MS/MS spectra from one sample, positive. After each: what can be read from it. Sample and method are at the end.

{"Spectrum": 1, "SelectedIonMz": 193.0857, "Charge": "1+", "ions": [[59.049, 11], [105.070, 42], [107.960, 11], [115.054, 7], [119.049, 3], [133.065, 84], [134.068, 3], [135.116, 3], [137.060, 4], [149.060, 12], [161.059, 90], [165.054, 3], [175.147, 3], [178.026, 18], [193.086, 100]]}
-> Ion formula C11H13O3+; adduct and structure open. Likely class: Phenols. (p = 1.00). RT = 9.2 min.
Annotated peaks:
193.086: precursor
161.059: C10H9O2+
149.060: C9H9O2+
137.060: C8H9O2+
133.065: C9H9O+
115.054: C9H7+
105.070: C8H9+
59.049: C3H7O+

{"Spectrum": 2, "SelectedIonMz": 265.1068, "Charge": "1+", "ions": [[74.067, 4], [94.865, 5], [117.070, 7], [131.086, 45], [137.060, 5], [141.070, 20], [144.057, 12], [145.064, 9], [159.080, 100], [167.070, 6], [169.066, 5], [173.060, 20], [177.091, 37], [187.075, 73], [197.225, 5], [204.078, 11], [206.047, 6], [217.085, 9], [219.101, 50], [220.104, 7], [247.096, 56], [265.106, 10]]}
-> Ion C14H17O5+, likely [M+H]+ of C14H16O5; structure open. (p = 0.72). RT = 9.2 min.
Annotated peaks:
265.106: precursor
247.096: C14H15O4+
219.101: C13H15O3+
217.085: C13H13O3+
204.078: C12H12O3+•
187.075: C12H11O2+
177.091: C11H13O2+
173.060: C11H9O2+
167.070: C9H11O3+
159.080: C11H11O+
145.064: C10H9O+
144.057: C10H8O+•
141.070: C11H9+
137.060: C8H9O2+
131.086: C10H11+
117.070: C9H9+

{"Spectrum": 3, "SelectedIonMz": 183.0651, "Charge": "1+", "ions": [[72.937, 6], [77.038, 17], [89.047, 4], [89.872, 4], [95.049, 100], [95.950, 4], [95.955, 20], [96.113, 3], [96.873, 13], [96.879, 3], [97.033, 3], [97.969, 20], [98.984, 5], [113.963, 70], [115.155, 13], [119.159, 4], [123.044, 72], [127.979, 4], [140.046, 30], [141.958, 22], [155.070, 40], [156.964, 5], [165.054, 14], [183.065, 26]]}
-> Ion C9H11O4+, likely [M+H]+ of C9H10O4; structure open. (p = 0.96). RT = 9.3 min.
Annotated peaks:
183.065: precursor
165.054: C9H9O3+
155.070: C8H11O3+
140.046: C7H8O3+•
123.044: C7H7O2+
95.049: C6H7O+
77.038: C6H5+
Ranked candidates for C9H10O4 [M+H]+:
37% Syringaldehyde, COc1cc(C=O)cc(OC)c1O
63% something else

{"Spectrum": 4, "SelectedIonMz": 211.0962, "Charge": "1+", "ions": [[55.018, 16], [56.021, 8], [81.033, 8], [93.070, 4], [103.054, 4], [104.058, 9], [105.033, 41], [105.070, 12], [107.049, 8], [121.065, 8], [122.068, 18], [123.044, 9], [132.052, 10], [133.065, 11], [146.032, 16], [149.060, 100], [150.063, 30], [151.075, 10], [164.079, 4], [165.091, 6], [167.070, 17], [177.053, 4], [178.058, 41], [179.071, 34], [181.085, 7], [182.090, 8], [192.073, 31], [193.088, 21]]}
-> Ion formula C11H15O4+; adduct and structure open. (p = 1.00). RT = 9.4 min.
Annotated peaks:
181.085: C10H13O3+
179.071: C10H11O3+
167.070: C9H11O3+
165.091: C10H13O2+
151.075: C9H11O2+
149.060: C9H9O2+
133.065: C9H9O+
123.044: C7H7O2+
121.065: C8H9O+
107.049: C7H7O+
105.070: C8H9+
105.033: C7H5O+
103.054: C8H7+
81.033: C5H5O+
55.018: C3H3O+

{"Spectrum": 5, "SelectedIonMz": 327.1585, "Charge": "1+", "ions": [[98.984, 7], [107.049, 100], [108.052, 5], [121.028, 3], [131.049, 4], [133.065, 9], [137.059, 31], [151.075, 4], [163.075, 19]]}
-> Tentative composition C20H23O4+. Another ion of the same compound would help confirm this. (p = 0.77). RT = 9.4 min.
Annotated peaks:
163.075: C10H11O2+
151.075: C9H11O2+
137.059: C8H9O2+
133.065: C9H9O+
107.049: C7H7O+

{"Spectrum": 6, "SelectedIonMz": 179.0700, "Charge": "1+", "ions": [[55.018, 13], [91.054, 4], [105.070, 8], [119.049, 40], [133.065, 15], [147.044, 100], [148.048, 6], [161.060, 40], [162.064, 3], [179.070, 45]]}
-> Neutral formula C10H10O3 ([M+H]+); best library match Coniferyl aldehyde, SMILES COc1cc(C=CC=O)ccc1O. Compound class: Benzenoids / Phenols. RT = 9.5 min.
Annotated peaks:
179.070: precursor
161.060: C10H9O2+
147.044: C9H7O2+ coumaroyl acylium
133.065: C9H9O+
119.049: C8H7O+
105.070: C8H9+
91.054: C7H7+ benzyl/tropylium
55.018: C3H3O+

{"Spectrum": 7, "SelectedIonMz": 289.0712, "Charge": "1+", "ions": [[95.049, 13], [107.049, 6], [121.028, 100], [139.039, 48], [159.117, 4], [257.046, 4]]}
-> Ion C15H13O6+, likely [M+H]+ of C15H12O6; structure open. (p = 0.92). RT = 9.6 min.
Annotated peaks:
139.039: C7H7O3+
121.028: C7H5O2+
107.049: C7H7O+
95.049: C6H7O+
Ranked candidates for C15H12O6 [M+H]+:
16% O=C(Cc1c(O)cc(O)cc1O)C(=O)c1ccc(O)cc1
7% 2-(4-hydroxyphenyl)chromene-2,3,5,7-tetrol, OC1=Cc2c(O)cc(O)cc2OC1(O)c1ccc(O)cc1
6% O=C1C=C(O)C2=C(O)CC(O)(c3ccc(O)cc3)OC2=C1
3% 2,4,4',6-tetrahydroxydibenzoylmethane, O=C(CC(=O)c1c(O)cc(O)cc1O)c1ccc(O)cc1
68% something else

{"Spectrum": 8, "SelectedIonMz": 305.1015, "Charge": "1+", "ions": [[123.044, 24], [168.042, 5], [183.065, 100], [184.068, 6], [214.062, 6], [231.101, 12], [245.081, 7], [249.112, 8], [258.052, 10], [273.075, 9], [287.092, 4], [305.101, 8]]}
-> Ion formula C16H17O6+; adduct and structure open. (p = 0.99). RT = 9.9 min.
Annotated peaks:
305.101: precursor
273.075: C15H13O5+
258.052: C14H10O5+•
249.112: C14H17O4+
245.081: C14H13O4+
231.101: C14H15O3+
183.065: C9H11O4+
123.044: C7H7O2+

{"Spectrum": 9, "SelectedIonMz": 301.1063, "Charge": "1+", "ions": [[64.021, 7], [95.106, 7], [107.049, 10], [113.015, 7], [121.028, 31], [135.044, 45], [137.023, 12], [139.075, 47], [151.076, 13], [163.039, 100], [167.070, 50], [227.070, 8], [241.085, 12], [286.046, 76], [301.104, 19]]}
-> Ion C17H17O5+, likely [M+H]+ of C17H16O5; structure open. Likely class: Isoflavonoids. (p = 0.95). RT = 10.2 min.
Annotated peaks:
301.104: precursor
241.085: C15H13O3+
227.070: C14H11O3+
167.070: C9H11O3+
163.039: C9H7O3+
151.076: C9H11O2+
139.075: C8H11O2+
137.023: C7H5O3+
135.044: C8H7O2+
121.028: C7H5O2+
107.049: C7H7O+
Ranked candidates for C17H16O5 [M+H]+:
14% 3-(3,4-dimethoxyphenyl)-7-hydroxy-2,3-dihydrochromen-4-one, COc1ccc(C2COc3cc(O)ccc3C2=O)cc1OC
5% COc1ccc(C2COc3cc(O)ccc3C2=O)c(OC)c1
81% something else

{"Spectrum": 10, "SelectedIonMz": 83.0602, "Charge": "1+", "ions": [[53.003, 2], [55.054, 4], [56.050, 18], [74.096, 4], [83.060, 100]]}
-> Ion C4H7N2+, likely [M+H]+ of C4H6N2; structure open. (p = 0.96). RT = 10.2 min.
Annotated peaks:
83.060: precursor
56.050: C3H6N+
Ranked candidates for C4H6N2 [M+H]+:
38% Fomepizole, Cc1cn[nH]c1
7% 4-methylimidazole, Cc1cnc[nH]1
55% something else

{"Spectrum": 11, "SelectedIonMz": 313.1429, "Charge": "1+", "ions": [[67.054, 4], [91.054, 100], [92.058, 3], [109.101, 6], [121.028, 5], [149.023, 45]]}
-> Ion formula C19H21O4+; adduct and structure open. Likely class: Benzene and substituted derivatives. (p = 1.00). RT = 10.3 min.
Annotated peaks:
149.023: C8H5O3+
121.028: C7H5O2+
109.101: C8H13+
91.054: C7H7+

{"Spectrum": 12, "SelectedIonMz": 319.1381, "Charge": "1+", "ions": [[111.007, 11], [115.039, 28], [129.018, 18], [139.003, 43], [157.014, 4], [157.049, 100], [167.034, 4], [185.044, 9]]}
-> C14H22O8, seen as [M+H]+. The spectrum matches Acetyltriethyl citrate, CCOC(=O)CC(CC(=O)OCC)(OC(C)=O)C(=O)OCC (MSI level 2). Compound class: Organic acids and derivatives > Carboxylic acids and derivatives. RT = 10.3 min.
Annotated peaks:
185.044: C8H9O5+
167.034: C8H7O4+
157.049: C7H9O4+
157.014: C6H5O5+
129.018: C5H5O4+
115.039: C5H7O3+

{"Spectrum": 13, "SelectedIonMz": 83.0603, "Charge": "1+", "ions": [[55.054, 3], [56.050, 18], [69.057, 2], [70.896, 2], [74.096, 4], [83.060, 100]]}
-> Ion C4H7N2+, likely [M+H]+ of C4H6N2; structure open. (p = 0.95). RT = 10.8 min.
Annotated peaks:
83.060: precursor
56.050: C3H6N+
Ranked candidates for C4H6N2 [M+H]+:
38% Fomepizole, Cc1cn[nH]c1
7% 4-methylimidazole, Cc1cnc[nH]1
55% something else

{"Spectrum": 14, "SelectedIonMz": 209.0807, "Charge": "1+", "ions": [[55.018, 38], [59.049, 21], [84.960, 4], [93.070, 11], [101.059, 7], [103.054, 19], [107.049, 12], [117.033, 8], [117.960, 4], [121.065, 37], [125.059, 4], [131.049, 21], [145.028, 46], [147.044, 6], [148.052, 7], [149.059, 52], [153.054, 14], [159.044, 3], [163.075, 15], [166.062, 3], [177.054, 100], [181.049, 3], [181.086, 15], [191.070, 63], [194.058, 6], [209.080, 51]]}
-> Formula C11H12O4, ion [M+H]+. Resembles Sinapaldehyde (COc1cc(C=CC=O)cc(OC)c1O) but not peak for peak; possibly an isomer. Belongs to Benzenoids > Phenols. RT = 11.0 min.
Annotated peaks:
209.080: precursor
191.070: C11H11O3+
177.054: C10H9O3+
159.044: C10H7O2+
153.054: C8H9O3+
149.059: C9H9O2+
147.044: C9H7O2+
145.028: C9H5O2+
131.049: C9H7O+
121.065: C8H9O+
117.033: C8H5O+
107.049: C7H7O+
103.054: C8H7+
93.070: C7H9+
55.018: C3H3O+

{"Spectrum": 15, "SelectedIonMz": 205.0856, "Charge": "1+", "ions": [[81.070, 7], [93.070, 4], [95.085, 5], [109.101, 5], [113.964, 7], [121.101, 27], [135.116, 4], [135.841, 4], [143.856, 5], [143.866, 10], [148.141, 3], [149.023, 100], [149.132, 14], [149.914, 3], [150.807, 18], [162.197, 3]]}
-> Ion formula C12H13O3+; adduct and structure open. (p = 0.90). RT = 11.2 min.
Annotated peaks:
149.023: C8H5O3+
121.101: C9H13+
81.070: C6H9+

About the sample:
Organisms in the study include: Aspergillaceae sp., Meruliaceae sp.
MS platform: Q Exactive Plus
Extract: 50/50 methanol/water
Material: unwetted wood shavings
Data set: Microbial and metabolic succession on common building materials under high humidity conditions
Tags: metabolomics, built environment, wood
Accession: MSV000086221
